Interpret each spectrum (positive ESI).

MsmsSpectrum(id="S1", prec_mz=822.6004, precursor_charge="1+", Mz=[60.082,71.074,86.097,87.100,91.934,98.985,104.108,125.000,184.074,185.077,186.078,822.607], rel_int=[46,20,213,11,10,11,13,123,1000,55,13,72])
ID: Composition C47H85NO8P+; not identified further. Confidence 0.99. RT 771 s.
Peak assignments: 822.607 = precursor; 184.074 = C5H15NO4P+; 125.000 = C2H6O4P+; 86.097 = C5H12N+; 60.082 = C3H10N+

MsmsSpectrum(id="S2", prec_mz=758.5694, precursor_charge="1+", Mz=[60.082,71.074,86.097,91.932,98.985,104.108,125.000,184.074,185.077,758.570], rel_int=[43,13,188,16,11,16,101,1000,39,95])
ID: [M+H]+ of PC 34:2, C42H80NO8P (rule-based lipid annotation). RT 767 s.
Peak assignments: 758.570 = precursor; 184.074 = C5H15NO4P+; 125.000 = C2H6O4P+; 86.097 = C5H12N+; 60.082 = C3H10N+

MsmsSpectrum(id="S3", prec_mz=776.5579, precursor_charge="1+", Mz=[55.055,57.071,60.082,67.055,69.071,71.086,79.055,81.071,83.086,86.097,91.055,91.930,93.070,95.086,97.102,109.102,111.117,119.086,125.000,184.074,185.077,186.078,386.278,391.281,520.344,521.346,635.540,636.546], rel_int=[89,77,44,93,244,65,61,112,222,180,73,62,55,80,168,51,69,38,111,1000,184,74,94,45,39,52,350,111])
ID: Ion formula probably C45H79NO7P+. Confidence 0.84. RT 769 s.
Peak assignments: 184.074 = C5H15NO4P+; 125.000 = C2H6O4P+; 111.117 = C8H15+; 109.102 = C8H13+; 97.102 = C7H13+; 95.086 = C7H11+; 93.070 = C7H9+; 91.055 = C7H7+; 86.097 = C5H12N+; 83.086 = C6H11+; 81.071 = C6H9+; 79.055 = C6H7+; 71.086 = C5H11+; 69.071 = C5H9+; 67.055 = C5H7+; 60.082 = C3H10N+; 57.071 = C4H9+; 55.055 = C4H7+

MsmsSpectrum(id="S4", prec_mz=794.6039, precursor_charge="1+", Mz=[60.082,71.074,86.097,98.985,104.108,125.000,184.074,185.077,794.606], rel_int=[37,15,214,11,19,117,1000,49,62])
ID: ether phosphatidylcholine; PC O-38:5; C46H84NO7P; [M+H]+. RT 769 s.
Peak assignments: 794.606 = precursor; 184.074 = C5H15NO4P+; 125.000 = C2H6O4P+; 86.097 = C5H12N+

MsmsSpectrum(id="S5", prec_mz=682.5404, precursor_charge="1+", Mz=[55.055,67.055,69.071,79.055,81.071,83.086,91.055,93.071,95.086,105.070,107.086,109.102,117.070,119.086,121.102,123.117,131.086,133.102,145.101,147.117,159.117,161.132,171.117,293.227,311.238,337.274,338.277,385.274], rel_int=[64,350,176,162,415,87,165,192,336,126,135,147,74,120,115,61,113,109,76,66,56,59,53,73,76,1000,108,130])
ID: Level 3: DG 18:2_22:6 | C43H68O5 | [M+NH4]+. RT 771 s.
Peak assignments: 385.274 = C25H37O3+; 337.274 = C21H37O3+; 311.238 = C22H31O+; 293.227 = C22H29+; 171.117 = C13H15+; 161.132 = C12H17+; 159.117 = C12H15+; 147.117 = C11H15+; 145.101 = C11H13+; 133.102 = C10H13+; 131.086 = C10H11+; 123.117 = C9H15+; 121.102 = C9H13+; 119.086 = C9H11+; 117.070 = C9H9+; 109.102 = C8H13+; 107.086 = C8H11+; 105.070 = C8H9+; 95.086 = C7H11+; 93.071 = C7H9+; 91.055 = C7H7+; 83.086 = C6H11+; 81.071 = C6H9+; 79.055 = C6H7+; 69.071 = C5H9+; 67.055 = C5H7+; 55.055 = C4H7+

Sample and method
Species: Homo sapiens
Acquired on: Q-Exactive
Study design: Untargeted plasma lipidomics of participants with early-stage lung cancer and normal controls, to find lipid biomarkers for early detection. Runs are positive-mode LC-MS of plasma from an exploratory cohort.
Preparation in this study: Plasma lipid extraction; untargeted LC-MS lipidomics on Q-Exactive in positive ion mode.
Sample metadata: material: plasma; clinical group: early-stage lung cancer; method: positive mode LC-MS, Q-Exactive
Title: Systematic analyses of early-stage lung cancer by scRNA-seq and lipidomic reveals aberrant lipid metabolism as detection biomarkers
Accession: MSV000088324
